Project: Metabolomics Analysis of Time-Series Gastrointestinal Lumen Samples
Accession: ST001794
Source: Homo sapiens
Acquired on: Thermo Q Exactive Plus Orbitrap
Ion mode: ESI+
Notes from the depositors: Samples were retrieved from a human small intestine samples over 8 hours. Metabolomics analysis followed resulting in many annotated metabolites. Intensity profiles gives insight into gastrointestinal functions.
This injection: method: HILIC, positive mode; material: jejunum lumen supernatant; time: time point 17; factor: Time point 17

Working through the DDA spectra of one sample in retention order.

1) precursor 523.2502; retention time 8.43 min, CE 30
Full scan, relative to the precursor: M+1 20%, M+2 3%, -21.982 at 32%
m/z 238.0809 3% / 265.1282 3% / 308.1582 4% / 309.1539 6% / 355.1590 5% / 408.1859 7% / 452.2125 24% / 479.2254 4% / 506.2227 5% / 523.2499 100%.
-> Ion C21H36N6NaO8+, likely [M+Na]+ of C21H36N6O8; structure open. Likely class: Polypeptides. This ion alone may not settle the call.
Peaks:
- 523.2499: C21H36N6NaO8+ (precursor)
- 506.2227: C21H33N5NaO8+
- 452.2125: C18H31N5NaO7+
- 408.1859: C16H27N5NaO6+
- 309.1539: C12H22N4NaO4+
- 238.0809: C8H13N3NaO4+

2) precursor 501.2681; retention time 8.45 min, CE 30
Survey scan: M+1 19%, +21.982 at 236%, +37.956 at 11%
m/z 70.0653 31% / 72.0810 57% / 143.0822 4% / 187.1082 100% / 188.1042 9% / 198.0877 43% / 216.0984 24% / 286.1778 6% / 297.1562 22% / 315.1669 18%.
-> Ion C21H37N6O8+, likely [M+H]+ of C21H36N6O8; structure open.
Peaks:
- 315.1669: C13H23N4O5+
- 297.1562: C13H21N4O4+
- 216.0984: C8H14N3O4+
- 198.0877: C8H12N3O3+
- 188.1042: C7H14N3O3+
- 187.1082: C8H15N2O3+
- 143.0822: C6H11N2O2+
- 72.0810: C4H10N+
- 70.0653: C4H8N+

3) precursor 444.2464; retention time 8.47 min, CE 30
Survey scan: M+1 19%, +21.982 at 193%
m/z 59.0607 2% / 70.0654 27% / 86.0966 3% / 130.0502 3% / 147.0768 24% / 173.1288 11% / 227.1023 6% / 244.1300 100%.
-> Ion C19H34N5O7+, likely [M+H]+ of C19H33N5O7; structure open.
Peaks:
- 244.1300: C10H18N3O4+
- 227.1023: C10H15N2O4+
- 173.1288: C8H17N2O2+
- 147.0768: C5H11N2O3+
- 70.0654: C4H8N+

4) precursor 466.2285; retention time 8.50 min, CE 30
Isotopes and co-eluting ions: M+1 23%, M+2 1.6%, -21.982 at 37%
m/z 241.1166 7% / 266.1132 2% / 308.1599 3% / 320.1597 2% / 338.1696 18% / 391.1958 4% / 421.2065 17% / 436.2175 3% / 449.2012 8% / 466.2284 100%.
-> Ion C19H33N5NaO7+, likely [M+Na]+ of C19H33N5O7; structure open.
Peaks:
- 466.2284: C19H33N5NaO7+ (precursor)
- 449.2012: C19H30N4NaO7+
- 436.2175: C18H31N5NaO6+
- 421.2065: C18H30N4NaO6+
- 391.1958: C17H28N4NaO5+
- 338.1696: C14H25N3NaO5+
- 320.1597: C14H23N3NaO4+
- 241.1166: C9H18N2NaO4+

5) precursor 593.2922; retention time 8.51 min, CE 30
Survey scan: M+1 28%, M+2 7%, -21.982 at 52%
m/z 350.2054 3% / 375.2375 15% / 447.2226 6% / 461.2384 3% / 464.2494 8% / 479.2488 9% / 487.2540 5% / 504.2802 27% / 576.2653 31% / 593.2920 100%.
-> Ion C25H42N6NaO9+, likely [M+Na]+ of C25H42N6O9; structure open.
Peaks:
- 593.2920: C25H42N6NaO9+ (precursor)
- 576.2653: C25H39N5NaO9+
- 504.2802: C23H39N5NaO6+
- 487.2540: C23H36N4NaO6+
- 479.2488: C21H36N4NaO7+
- 464.2494: C20H35N5NaO6+
- 461.2384: C21H34N4NaO6+
- 447.2226: C20H32N4NaO6+
- 375.2375: C18H32N4NaO3+
- 350.2054: C16H29N3NaO4+

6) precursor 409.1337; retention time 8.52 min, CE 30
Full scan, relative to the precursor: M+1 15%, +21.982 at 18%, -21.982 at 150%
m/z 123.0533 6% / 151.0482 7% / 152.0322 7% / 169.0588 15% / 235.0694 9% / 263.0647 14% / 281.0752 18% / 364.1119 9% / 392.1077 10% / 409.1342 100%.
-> Ion C15H22N4NaO8+, likely [M+Na]+ of C15H22N4O8; structure open.
Peaks:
- 409.1342: C15H22N4NaO8+ (precursor)
- 392.1077: C15H19N3NaO8+
- 364.1119: C14H19N3NaO7+
- 281.0752: C10H14N2NaO6+
- 263.0647: C10H12N2NaO5+
- 235.0694: C9H12N2NaO4+
- 169.0588: C5H10N2NaO3+
- 152.0322: C5H7NNaO3+
- 151.0482: C5H8N2NaO2+
- 123.0533: C4H8N2NaO+
Ranked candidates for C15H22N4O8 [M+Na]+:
- 19% NC(=O)CCC(NC(=O)C(CCC(=O)O)NC(=O)C1CCC(=O)N1)C(=O)O (in silico)
- 81% not listed

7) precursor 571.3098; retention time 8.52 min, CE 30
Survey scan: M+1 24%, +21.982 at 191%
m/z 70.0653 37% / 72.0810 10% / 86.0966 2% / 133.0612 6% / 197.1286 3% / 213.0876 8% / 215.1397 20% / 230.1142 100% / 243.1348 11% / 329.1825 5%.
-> Ion C25H43N6O9+, likely [M+H]+ of C25H42N6O9; structure open. This ion alone may not settle the call.
Peaks:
- 329.1825: C14H25N4O5+
- 243.1348: C11H19N2O4+
- 230.1142: C9H16N3O4+
- 215.1397: C10H19N2O3+
- 213.0876: C9H13N2O4+
- 133.0612: C4H9N2O3+
- 72.0810: C4H10N+
- 70.0653: C4H8N+

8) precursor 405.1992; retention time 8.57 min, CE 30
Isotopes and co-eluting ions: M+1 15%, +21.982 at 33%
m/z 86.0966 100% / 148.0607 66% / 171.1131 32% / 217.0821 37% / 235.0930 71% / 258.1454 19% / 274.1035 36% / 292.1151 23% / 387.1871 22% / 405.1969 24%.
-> Ion C16H29N4O8+, likely [M+H]+ of C16H28N4O8; structure open.
Peaks:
- 405.1969: C16H29N4O8+ (precursor)
- 292.1151: C10H18N3O7+
- 274.1035: C10H16N3O6+
- 258.1454: C11H20N3O4+
- 235.0930: C8H15N2O6+
- 217.0821: C8H13N2O5+
- 171.1131: C8H15N2O2+
- 148.0607: C5H10NO4+
- 86.0966: C5H12N+
Ranked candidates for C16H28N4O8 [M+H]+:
- 27% CC(C)CC(N)C(=O)NCC(=O)NC(CO)C(=O)NC(CCC(=O)O)C(=O)O
- 6% CCC(C)C(N)C(=O)NCC(=O)NC(CO)C(=O)NC(CCC(=O)O)C(=O)O (in silico)
- 67% not listed

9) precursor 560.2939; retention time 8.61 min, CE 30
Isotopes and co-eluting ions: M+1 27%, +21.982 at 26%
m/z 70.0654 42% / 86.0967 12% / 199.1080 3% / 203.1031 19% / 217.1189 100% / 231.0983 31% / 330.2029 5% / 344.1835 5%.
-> Ion C24H42N5O10+, likely [M+H]+ of C24H41N5O10; structure open. Likely class: Polypeptides.
Peaks:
- 330.2029: C15H28N3O5+
- 231.0983: C9H15N2O5+
- 217.1189: C9H17N2O4+
- 203.1031: C8H15N2O4+
- 86.0967: C5H12N+
- 70.0654: C4H8N+
Ranked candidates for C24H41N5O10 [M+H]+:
- 20% CCC(C)C(NC(=O)C(CCC(=O)O)NC(=O)C(N)C(C)O)C(=O)N1CCCC1C(=O)NC(C(=O)O)C(C)O (in silico)
- 80% not listed

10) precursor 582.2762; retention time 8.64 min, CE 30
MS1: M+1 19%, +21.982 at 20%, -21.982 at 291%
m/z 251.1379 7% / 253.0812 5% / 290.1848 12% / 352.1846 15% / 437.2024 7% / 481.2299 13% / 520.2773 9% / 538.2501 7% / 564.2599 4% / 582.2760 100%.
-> Ion C24H41N5NaO10+, likely [M+Na]+ of C24H41N5O10; structure open.
Peaks:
- 582.2760: C24H41N5NaO10+ (precursor)
- 538.2501: C22H37N5NaO9+
- 481.2299: C22H33N4O8+
- 437.2024: C18H30N4NaO7+
- 352.1846: C15H27N3NaO5+
- 290.1848: C14H25N3NaO2+
- 253.0812: C9H11N5O4+•
- 251.1379: C11H20N2NaO3+

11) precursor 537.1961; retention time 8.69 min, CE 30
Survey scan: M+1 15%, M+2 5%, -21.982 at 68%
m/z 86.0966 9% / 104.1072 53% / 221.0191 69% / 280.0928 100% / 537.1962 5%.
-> The ion is C16H40N2NaO12P2+.
Peaks:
- 537.1962: C16H40N2NaO12P2+ (precursor)
- 280.0928: C8H20NNaO6P+
- 104.1072: C5H14NO+
- 86.0966: C5H12N+

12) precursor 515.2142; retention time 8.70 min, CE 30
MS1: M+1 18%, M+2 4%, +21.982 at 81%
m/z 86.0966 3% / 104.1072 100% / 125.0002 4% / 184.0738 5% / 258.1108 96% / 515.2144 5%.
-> The ion is C16H41N2O12P2+.
Peaks:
- 515.2144: C16H41N2O12P2+ (precursor)
- 258.1108: C8H21NO6P+
- 184.0738: C5H15NO4P+
- 104.1072: C5H14NO+
